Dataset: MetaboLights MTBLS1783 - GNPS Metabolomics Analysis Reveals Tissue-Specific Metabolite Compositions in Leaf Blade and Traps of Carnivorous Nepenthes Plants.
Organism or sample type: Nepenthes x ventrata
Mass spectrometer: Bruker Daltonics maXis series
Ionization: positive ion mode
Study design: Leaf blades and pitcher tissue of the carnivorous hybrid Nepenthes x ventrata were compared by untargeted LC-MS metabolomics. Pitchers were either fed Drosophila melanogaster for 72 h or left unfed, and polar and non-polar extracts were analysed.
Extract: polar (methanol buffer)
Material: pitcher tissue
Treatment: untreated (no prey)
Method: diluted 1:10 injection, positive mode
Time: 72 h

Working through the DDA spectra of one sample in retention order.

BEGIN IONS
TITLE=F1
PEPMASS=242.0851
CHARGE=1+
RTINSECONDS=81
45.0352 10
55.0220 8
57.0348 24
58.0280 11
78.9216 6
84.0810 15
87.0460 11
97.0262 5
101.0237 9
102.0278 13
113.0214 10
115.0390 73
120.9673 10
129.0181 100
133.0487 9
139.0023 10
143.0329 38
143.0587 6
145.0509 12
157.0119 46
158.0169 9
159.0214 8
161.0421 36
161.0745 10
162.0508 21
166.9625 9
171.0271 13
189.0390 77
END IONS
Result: Ion C7H16NO8+, likely [M+NH4]+ of C7H12O8; structure open. Confidence 0.96.
Fragment ions: 101.0237 C4H5O3+; 115.0390 C5H7O3+; 129.0181 C5H5O4+; 133.0487 C5H9O4+; 143.0329 C6H7O4+ (CH9NO4 lost); 157.0119 C6H5O5+ (CH11NO3 lost); 171.0271 C7H7O5+ (H9NO3 lost); 189.0390 C7H9O6+ (2 H2O + NH3 lost)

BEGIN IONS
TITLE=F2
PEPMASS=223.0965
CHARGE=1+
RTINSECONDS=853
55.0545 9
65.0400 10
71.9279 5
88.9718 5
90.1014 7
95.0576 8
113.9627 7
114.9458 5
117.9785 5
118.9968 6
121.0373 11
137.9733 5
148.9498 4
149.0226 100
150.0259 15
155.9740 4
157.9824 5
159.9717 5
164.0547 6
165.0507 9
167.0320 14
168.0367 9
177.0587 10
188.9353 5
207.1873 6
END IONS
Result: Ion C12H15O4+, likely [M+H]+ of C12H14O4; structure open. Confidence 0.95.
Structure candidates for C12H14O4 [M+H]+, most likely first: Diethyl phthalate, CCOC(=O)c1ccccc1C(=O)OCC: 0.22; 2-butan-2-yloxycarbonylbenzoic acid, CCC(C)OC(=O)c1ccccc1C(=O)O: 0.04; something else: 0.74
Fragment ions: 55.0545 C4H7+; 149.0226 C8H5O3+ (C4H10O lost)

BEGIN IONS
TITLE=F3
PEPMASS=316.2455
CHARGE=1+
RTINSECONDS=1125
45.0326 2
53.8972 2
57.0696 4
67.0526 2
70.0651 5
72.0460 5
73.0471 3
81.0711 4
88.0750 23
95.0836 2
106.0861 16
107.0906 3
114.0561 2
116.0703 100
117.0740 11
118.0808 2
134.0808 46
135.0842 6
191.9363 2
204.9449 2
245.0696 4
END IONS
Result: Composition C17H34NO4+; not identified further. Confidence 1.00.
Fragment ions: 57.0696 C4H9+; 70.0651 C4H8N+; 88.0750 C4H10NO+; 106.0861 C4H12NO2+; 116.0703 C5H10NO2+; 134.0808 C5H12NO3+

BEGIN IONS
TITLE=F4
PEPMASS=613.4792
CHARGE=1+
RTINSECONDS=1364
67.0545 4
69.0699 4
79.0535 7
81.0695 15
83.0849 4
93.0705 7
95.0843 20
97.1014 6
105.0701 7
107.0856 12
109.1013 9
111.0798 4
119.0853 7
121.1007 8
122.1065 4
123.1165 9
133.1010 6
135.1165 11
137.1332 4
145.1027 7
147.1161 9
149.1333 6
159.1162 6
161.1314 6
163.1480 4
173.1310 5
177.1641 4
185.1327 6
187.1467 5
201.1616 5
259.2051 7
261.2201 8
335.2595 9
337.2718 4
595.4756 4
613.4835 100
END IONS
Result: Composition C39H65O5+; not identified further. Confidence 1.00.
Fragment ions: 67.0545 C5H7+; 69.0699 C5H9+; 79.0535 C6H7+; 81.0695 C6H9+; 83.0849 C6H11+; 93.0705 C7H9+; 95.0843 C7H11+; 97.1014 C7H13+; 105.0701 C8H9+; 107.0856 C8H11+; 109.1013 C8H13+; 111.0798 C7H11O+; 119.0853 C9H11+; 121.1007 C9H13+; 123.1165 C9H15+; 133.1010 C10H13+; 135.1165 C10H15+; 137.1332 C10H17+; 147.1161 C11H15+; 149.1333 C11H17+; 159.1162 C12H15+; 161.1314 C12H17+; 163.1480 C12H19+; 173.1310 C13H17+; 177.1641 C13H21+; 185.1327 C14H17+; 187.1467 C14H19+; 259.2051 C18H27O+; 261.2201 C18H29O+; 335.2595 C21H35O3+; 337.2718 C21H37O3+; 613.4835 precursor

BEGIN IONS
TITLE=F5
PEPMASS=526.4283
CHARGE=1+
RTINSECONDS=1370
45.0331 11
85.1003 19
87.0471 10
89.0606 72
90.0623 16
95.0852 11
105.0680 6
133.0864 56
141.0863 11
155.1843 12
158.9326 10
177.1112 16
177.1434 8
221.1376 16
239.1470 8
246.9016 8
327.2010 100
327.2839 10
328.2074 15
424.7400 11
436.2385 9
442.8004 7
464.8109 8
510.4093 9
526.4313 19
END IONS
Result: Ion C27H60NO8+, likely [M+NH4]+ of C27H56O8; structure open. Confidence 0.92.
Structure candidates for C27H56O8 [M+NH4]+, most likely first: CCCCCCCCCCCC(C)OCCOCCOCCOCCOCCOCCOCCO (in silico): 0.07; CCCCCCCCCCCCCOCCOCCOCCOCCOCCOCCOCCO: 0.07; something else: 0.86
Fragment ions: 45.0331 C2H5O+; 85.1003 C6H13+; 95.0852 C7H11+; 239.1470 C10H23O6+; 327.2010 C14H31O8+; 526.4313 precursor

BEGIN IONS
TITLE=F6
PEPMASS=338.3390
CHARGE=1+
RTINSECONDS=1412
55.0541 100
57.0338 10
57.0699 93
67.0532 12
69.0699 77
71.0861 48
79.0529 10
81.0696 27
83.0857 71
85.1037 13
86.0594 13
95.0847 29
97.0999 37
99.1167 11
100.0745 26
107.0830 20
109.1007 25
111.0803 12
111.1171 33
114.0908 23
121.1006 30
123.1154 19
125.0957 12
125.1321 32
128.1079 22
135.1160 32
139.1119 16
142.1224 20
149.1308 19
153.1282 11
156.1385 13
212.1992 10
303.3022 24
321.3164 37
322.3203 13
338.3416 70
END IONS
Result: Composition C22H44NO+; not identified further. Confidence 1.00.
Fragment ions: 55.0541 C4H7+; 57.0338 C3H5O+; 57.0699 C4H9+; 67.0532 C5H7+; 69.0699 C5H9+; 71.0861 C5H11+; 79.0529 C6H7+; 81.0696 C6H9+; 83.0857 C6H11+; 86.0594 C4H8NO+; 95.0847 C7H11+; 97.0999 C7H13+; 99.1167 C7H15+; 100.0745 C5H10NO+; 109.1007 C8H13+; 111.0803 C7H11O+; 111.1171 C8H15+; 114.0908 C6H12NO+; 121.1006 C9H13+; 123.1154 C9H15+; 125.0957 C8H13O+; 125.1321 C9H17+; 128.1079 C7H14NO+; 135.1160 C10H15+; 139.1119 C9H15O+; 142.1224 C8H16NO+; 153.1282 C10H17O+; 156.1385 C9H18NO+; 212.1992 C13H26NO+; 303.3022 C22H39+ (H2O + NH3 lost); 321.3164 C22H41O+ (NH3 lost); 338.3416 precursor

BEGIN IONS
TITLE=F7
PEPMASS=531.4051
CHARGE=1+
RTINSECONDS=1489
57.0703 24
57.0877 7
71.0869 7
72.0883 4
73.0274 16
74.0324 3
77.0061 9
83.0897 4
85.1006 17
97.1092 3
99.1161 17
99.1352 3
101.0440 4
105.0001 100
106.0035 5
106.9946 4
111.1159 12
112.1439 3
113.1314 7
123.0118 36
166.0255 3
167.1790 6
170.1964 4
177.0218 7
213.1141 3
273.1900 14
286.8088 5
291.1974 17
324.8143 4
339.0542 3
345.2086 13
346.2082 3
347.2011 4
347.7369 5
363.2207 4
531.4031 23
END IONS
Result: Level 3: C30H58O5S | [M+H]+ | CCCCCCCCCCCCOC(=O)CCSCCC(=O)OCCCCCCC(O)CCCCC or isomer Chain isomers are possible.
Fragment ions: 73.0274 C3H5O2+; 77.0061 C2H5OS+; 85.1006 C6H13+; 99.1161 C7H15+; 105.0001 C3H5O2S+; 111.1159 C8H15+; 113.1314 C8H17+; 123.0118 C3H7O3S+; 167.1790 C12H23+; 177.0218 C6H9O4S+; 291.1974 C15H31O3S+; 345.2086 C18H33O4S+; 363.2207 C18H35O5S+; 531.4031 precursor

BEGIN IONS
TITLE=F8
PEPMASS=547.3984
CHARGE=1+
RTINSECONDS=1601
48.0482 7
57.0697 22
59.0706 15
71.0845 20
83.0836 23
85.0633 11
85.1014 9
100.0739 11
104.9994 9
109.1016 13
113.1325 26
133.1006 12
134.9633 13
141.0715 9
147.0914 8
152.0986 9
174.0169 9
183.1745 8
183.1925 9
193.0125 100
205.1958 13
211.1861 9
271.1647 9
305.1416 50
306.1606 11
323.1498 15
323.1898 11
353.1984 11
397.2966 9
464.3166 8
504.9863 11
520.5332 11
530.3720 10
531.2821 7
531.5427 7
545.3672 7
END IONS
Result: Composition C33H55O6+; not identified further. Confidence 0.99.
Structure candidates for C33H54O6 [M+H]+, most likely first: Tris(2-ethylhexyl)trimellitate, CCCCC(CC)COC(=O)c1ccc(C(=O)OCC(CC)CCCC)c(C(=O)OCC(CC)CCCC)c1: 0.21; trioctyl benzene-1,2,4-tricarboxylate, CCCCCCCCOC(=O)c1ccc(C(=O)OCCCCCCCC)c(C(=O)OCCCCCCCC)c1: 0.20; tris(2-methylheptyl) benzene-1,2,4-tricarboxylate, CCCCCC(C)COC(=O)c1ccc(C(=O)OCC(C)CCCCC)c(C(=O)OCC(C)CCCCC)c1: 0.09; tris(6-methylheptyl) benzene-1,2,4-tricarboxylate, CC(C)CCCCCOC(=O)c1ccc(C(=O)OCCCCCC(C)C)c(C(=O)OCCCCCC(C)C)c1: 0.04; something else: 0.46
Fragment ions: 57.0697 C4H9+; 71.0845 C5H11+; 85.1014 C6H13+; 109.1016 C8H13+; 113.1325 C8H17+; 133.1006 C10H13+; 183.1745 C12H23O+; 193.0125 C9H5O5+; 205.1958 C15H25+; 323.1498 C17H23O6+; 397.2966 C23H41O5+
